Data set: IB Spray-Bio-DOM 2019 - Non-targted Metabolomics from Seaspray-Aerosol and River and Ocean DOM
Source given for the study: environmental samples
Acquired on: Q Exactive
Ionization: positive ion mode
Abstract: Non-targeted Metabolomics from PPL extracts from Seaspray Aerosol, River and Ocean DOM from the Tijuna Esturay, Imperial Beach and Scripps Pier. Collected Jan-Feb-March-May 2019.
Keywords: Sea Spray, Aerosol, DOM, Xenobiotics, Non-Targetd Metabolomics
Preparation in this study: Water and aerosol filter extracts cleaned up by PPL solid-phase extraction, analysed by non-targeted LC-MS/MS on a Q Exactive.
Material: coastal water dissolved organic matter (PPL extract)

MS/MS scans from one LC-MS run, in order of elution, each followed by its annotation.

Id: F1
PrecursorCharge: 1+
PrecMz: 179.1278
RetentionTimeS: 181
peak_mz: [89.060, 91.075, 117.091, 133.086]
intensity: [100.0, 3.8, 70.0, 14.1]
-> Ion formula C8H19O4+; adduct and structure open. Class: Organooxygen compounds. Estimated probability 1.00.
Annotated peaks: 89.060 C4H9O2+ loss of C4H10O2 | 117.091 C6H13O2+ loss of C2H6O2

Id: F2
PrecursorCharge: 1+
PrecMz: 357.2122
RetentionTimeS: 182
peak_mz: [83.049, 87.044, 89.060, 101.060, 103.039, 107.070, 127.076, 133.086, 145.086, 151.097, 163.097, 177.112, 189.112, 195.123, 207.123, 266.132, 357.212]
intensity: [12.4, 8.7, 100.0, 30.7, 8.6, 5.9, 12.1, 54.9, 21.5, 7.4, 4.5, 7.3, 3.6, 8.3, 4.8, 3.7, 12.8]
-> Ion C15H33O9+, likely [M+H]+ of C15H32O9; structure open. Class: Glycerolipids. Estimated probability 0.98.
Candidates for C15H32O9 [M+H]+, with the chance of each: 0.10 1,3-bis[2-[2-(2-hydroxyethoxy)ethoxy]ethoxy]propan-2-ol, OCCOCCOCCOCC(O)COCCOCCOCCO | 0.07 OCCOCCOCCOCCOCC(O)COCCOCCO (in silico) | 0.83 something else
Annotated peaks: 83.049 C5H7O+ | 87.044 C4H7O2+ | 89.060 C4H9O2+ | 101.060 C5H9O2+ | 103.039 C4H7O3+ | 107.070 C4H11O3+ | 127.076 C7H11O2+ | 145.086 C7H13O3+ | 151.097 C6H15O4+ | 163.097 C7H15O4+ | 177.112 C8H17O4+ | 195.123 C8H19O5+ | 207.123 C9H19O5+ | 357.212 C15H33O9+ precursor

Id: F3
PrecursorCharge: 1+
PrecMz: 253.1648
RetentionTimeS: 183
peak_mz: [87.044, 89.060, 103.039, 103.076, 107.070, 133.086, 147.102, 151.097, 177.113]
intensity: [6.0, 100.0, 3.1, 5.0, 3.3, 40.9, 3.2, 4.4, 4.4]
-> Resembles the [M+H]+ spectrum of Tetraethyleneglycol monobutyl ether (CCCCOCCOCCOCCOCCO, m/z 251.1853); the precursor differs by +O -CH2. So [M+H]+ of C11H24O6. Treat the relationship as a lead only.
Annotated peaks: 87.044 C4H7O2+ | 89.060 C4H9O2+ | 103.076 C5H11O2+ | 107.070 C4H11O3+ | 147.102 C7H15O3+ | 151.097 C6H15O4+ | 177.113 C8H17O4+ loss of C3H8O2

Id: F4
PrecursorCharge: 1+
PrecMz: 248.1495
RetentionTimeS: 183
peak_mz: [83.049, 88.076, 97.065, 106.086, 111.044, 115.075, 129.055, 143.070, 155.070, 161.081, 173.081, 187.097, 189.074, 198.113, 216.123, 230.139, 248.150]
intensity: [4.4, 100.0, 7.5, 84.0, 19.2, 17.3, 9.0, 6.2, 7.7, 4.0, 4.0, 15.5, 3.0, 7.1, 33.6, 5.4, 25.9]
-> Ion C11H22NO5+, likely [M+H]+ of C11H21NO5; structure open. Estimated probability 1.00.
Candidates for C11H21NO5 [M+H]+, with the chance of each: 0.08 7-[bis(2-hydroxyethyl)amino]-7-oxoheptanoic acid, O=C(O)CCCCCC(=O)N(CCO)CCO | 0.06 O=C(O)CCCCCC(=O)OCCNCCO (in silico) | 0.86 something else
Annotated peaks: 83.049 C5H7O+ | 88.076 C4H10NO+ | 97.065 C6H9O+ | 106.086 C4H12NO2+ | 111.044 C6H7O2+ | 115.075 C6H11O2+ | 129.055 C6H9O3+ | 143.070 C7H11O3+ | 155.070 C8H11O3+ loss of C3H11NO2 | 187.097 C9H15O4+ loss of C2H7NO | 198.113 C10H16NO3+ loss of CH6O2 | 216.123 C10H18NO4+ loss of CH4O | 230.139 C11H20NO4+ loss of H2O | 248.150 C11H22NO5+ precursor

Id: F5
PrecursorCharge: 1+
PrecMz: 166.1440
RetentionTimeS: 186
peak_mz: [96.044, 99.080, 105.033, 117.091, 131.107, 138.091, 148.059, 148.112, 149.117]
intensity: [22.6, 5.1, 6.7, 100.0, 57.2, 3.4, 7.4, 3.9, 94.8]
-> Ion C7H20NO3+, likely [M+NH4]+ of C7H16O3; structure open. Estimated probability 0.94.
Annotated peaks: 99.080 C6H11O+ loss of CH9NO2 | 117.091 C6H13O2+ loss of CH7NO | 131.107 C7H15O2+ loss of H2O + NH3 | 149.117 C7H17O3+ loss of NH3

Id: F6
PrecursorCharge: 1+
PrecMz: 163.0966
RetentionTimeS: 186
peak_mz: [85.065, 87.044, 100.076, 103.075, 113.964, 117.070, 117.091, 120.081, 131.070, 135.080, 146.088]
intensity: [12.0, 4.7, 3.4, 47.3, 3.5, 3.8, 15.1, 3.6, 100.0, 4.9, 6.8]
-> Ion C7H15O4+, likely [M+H]+ of C7H14O4; structure open. Estimated probability 0.97.
Annotated peaks: 85.065 C5H9O+ loss of C2H6O3 | 87.044 C4H7O2+ loss of C3H8O2 | 103.075 C5H11O2+ loss of C2H4O2 | 117.091 C6H13O2+ loss of CH2O2 | 131.070 C6H11O3+ loss of CH4O

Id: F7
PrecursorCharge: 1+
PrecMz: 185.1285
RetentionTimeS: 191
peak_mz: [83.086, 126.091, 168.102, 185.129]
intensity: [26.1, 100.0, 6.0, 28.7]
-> Ion formula C9H17N2O2+; adduct and structure open. Estimated probability 1.00.
Annotated peaks: 83.086 C6H11+ | 126.091 C7H12NO+ loss of C2H5NO | 168.102 C9H14NO2+ loss of NH3 | 185.129 C9H17N2O2+ precursor

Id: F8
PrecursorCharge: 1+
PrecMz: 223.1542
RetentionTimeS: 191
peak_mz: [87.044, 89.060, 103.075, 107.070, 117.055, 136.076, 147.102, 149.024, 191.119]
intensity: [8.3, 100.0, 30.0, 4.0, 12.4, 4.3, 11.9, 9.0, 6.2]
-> Ion C10H23O5+, likely [M+H]+ of C10H22O5; structure open. Class: Organooxygen compounds. Estimated probability 0.97.
Candidates for C10H22O5 [M+H]+, with the chance of each: 0.16 CC(O)COC(C)COCCOCCO (in silico) | 0.08 2-[2-[2-(2-hydroxyethoxy)ethoxy]propoxy]propan-1-ol, CC(CO)OCC(C)OCCOCCO | 0.03 CC(CO)OC(C)COCCOCCO (in silico) | 0.73 something else
Annotated peaks: 87.044 C4H7O2+ | 89.060 C4H9O2+ | 103.075 C5H11O2+ | 107.070 C4H11O3+ | 117.055 C5H9O3+ | 147.102 C7H15O3+ loss of C3H8O2

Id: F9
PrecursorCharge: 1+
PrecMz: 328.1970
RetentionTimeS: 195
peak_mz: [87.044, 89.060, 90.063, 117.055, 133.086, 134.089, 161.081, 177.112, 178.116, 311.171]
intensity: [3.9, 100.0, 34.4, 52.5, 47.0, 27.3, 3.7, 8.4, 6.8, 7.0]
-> Ion formula C13H30NO8+; adduct and structure open. Another ion of the same compound would help confirm this. Estimated probability 0.95.
Annotated peaks: 89.060 C4H9O2+ | 117.055 C5H9O3+ | 177.112 C8H17O4+ | 311.171 C13H27O8+ loss of NH3

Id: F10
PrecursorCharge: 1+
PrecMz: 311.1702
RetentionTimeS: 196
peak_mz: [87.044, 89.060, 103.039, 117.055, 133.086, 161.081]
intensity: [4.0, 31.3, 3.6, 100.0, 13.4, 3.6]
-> Ion formula C13H27O8+; adduct and structure open. Class: Carboxylic acids and derivatives. Estimated probability 1.00.
Annotated peaks: 89.060 C4H9O2+ | 117.055 C5H9O3+

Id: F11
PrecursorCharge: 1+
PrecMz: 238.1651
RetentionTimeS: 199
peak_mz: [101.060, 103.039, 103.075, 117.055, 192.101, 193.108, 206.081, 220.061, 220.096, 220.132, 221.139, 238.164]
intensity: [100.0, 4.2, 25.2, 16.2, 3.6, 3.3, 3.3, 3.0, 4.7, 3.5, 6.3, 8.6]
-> Ion C10H24NO5+, likely [M+NH4]+ of C10H20O5; structure open. Estimated probability 0.97.
Candidates for C10H20O5 [M+NH4]+, with the chance of each: 0.06 ethyl 3-[2-(2-methoxyethoxy)ethoxy]propanoate, CCOC(=O)CCOCCOCCOC | 0.04 1-[2-[2-(2-methoxyethoxy)ethoxy]ethoxy]propan-2-one, COCCOCCOCCOCC(C)=O (in silico) | 0.90 something else
Annotated peaks: 101.060 C5H9O2+ | 103.039 C4H7O3+ | 103.075 C5H11O2+ | 117.055 C5H9O3+ | 221.139 C10H21O5+ loss of NH3 | 238.164 C10H24NO5+ precursor

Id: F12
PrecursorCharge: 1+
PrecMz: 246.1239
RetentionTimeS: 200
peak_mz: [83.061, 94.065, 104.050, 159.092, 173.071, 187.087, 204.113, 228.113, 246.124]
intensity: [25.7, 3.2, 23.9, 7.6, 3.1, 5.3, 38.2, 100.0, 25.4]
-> [M+H]+ of 4-Acetamidoantipyrine (C13H15N3O2); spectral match. CC(=O)Nc1c(C)n(C)n(-c2ccccc2)c1=O. Class: Organoheterocyclic compounds > Azoles.
Annotated peaks: 83.061 C4H7N2+ | 94.065 C6H8N+ | 104.050 C7H6N+ | 159.092 C10H11N2+ loss of C3H5NO2 | 173.071 C10H9N2O+ loss of C3H7NO | 187.087 C11H11N2O+ from *c1c(C)n(C)n(-c2ccccc2)c1=O | 204.113 C11H14N3O+ loss of C2H2O | 228.113 C13H14N3O+ loss of H2O | 246.124 C13H16N3O2+ precursor

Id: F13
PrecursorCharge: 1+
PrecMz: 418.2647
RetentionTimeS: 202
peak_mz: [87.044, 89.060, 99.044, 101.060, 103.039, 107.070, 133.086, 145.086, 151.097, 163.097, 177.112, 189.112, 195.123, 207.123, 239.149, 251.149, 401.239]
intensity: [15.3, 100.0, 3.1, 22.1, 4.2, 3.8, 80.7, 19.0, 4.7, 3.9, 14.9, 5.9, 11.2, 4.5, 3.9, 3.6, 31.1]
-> Ion C17H40NO10+, likely [M+NH4]+ of C17H36O10; structure open. Class: Glycerolipids. Estimated probability 1.00.
Candidates for C17H36O10 [M+NH4]+, with the chance of each: 0.08 OCCOCCOCCOCCOCCOCC(O)COCCOCCO (in silico) | 0.07 OCCOCCOCCOCCOCC(O)COCCOCCOCCO (in silico) | 0.85 something else
Annotated peaks: 87.044 C4H7O2+ | 89.060 C4H9O2+ | 101.060 C5H9O2+ | 103.039 C4H7O3+ | 145.086 C7H13O3+ | 151.097 C6H15O4+ | 177.112 C8H17O4+ | 189.112 C9H17O4+ | 195.123 C8H19O5+ | 207.123 C9H19O5+ | 401.239 C17H37O10+ loss of NH3

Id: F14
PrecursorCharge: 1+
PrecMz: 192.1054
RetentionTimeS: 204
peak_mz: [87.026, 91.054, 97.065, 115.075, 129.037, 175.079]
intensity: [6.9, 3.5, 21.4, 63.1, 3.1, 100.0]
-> Ion formula C8H18NO2S+; adduct and structure open. Estimated probability 0.99.
Annotated peaks: 87.026 C4H7S+ | 97.065 C6H9O+ loss of C2H9NOS | 115.075 C6H11O2+ loss of C2H7NS | 175.079 C8H15O2S+ loss of NH3

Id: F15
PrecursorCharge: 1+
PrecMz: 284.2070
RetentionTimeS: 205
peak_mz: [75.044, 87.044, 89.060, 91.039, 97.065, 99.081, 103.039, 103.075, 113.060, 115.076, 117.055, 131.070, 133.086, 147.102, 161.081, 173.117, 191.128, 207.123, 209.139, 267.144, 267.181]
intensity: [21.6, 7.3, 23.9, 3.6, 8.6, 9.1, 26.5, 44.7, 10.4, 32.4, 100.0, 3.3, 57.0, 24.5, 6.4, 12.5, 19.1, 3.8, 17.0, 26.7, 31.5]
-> Ion C12H30NO6+, likely [M+NH4]+ of C12H26O6; structure open. Estimated probability 0.96.
Annotated peaks: 75.044 C3H7O2+ | 87.044 C4H7O2+ | 89.060 C4H9O2+ | 97.065 C6H9O+ | 99.081 C6H11O+ | 103.039 C4H7O3+ | 103.075 C5H11O2+ | 113.060 C6H9O2+ | 115.076 C6H11O2+ | 117.055 C5H9O3+ | 147.102 C7H15O3+ | 173.117 C9H17O3+ | 191.128 C9H19O4+ loss of C3H11NO2 | 209.139 C9H21O5+ loss of C3H9NO | 267.181 C12H27O6+ loss of NH3

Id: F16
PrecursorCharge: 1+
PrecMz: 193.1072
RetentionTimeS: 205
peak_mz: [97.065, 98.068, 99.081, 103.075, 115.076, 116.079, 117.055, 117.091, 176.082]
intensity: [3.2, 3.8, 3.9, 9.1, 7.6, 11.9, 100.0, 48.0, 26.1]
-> Ion C8H17O5+, likely [M+H]+ of C8H16O5; structure open. Estimated probability 0.98.
Annotated peaks: 103.075 C5H11O2+ loss of C3H6O3 | 115.076 C6H11O2+ loss of C2H6O3 | 117.055 C5H9O3+ loss of C3H8O2 | 117.091 C6H13O2+ loss of C2H4O3

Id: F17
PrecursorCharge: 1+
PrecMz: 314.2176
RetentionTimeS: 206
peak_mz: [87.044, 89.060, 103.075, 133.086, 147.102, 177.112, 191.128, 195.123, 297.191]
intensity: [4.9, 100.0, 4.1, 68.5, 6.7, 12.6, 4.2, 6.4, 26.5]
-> Ion C13H32NO7+, likely [M+NH4]+ of C13H28O7; structure open. Class: Organooxygen compounds. Estimated probability 1.00.
Candidates for C13H28O7 [M+NH4]+, with the chance of each: 0.30 hexaethylene glycol monomethyl ether, COCCOCCOCCOCCOCCOCCO | 0.25 OCCCOCCOCCOCCOCCOCCO | 0.07 CC(O)COCCOCCOCCOCCOCCO | 0.38 something else
Annotated peaks: 87.044 C4H7O2+ | 89.060 C4H9O2+ | 103.075 C5H11O2+ | 147.102 C7H15O3+ | 195.123 C8H19O5+ | 297.191 C13H29O7+ loss of NH3

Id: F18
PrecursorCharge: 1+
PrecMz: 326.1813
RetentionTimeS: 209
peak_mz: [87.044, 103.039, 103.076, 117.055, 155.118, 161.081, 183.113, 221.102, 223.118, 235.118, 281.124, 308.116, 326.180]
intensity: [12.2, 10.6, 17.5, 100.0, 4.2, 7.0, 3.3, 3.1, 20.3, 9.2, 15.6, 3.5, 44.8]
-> Ion C13H28NO8+, likely [M+NH4]+ of C13H24O8; structure open. Class: Carboxylic acids and derivatives. Estimated probability 0.90.
Annotated peaks: 87.044 C4H7O2+ | 103.039 C4H7O3+ | 103.076 C5H11O2+ | 117.055 C5H9O3+ | 161.081 C7H13O4+ | 223.118 C9H19O6+ | 235.118 C10H19O6+ loss of C3H9NO2 | 281.124 C11H21O8+ loss of C2H7N | 326.180 C13H28NO8+ precursor
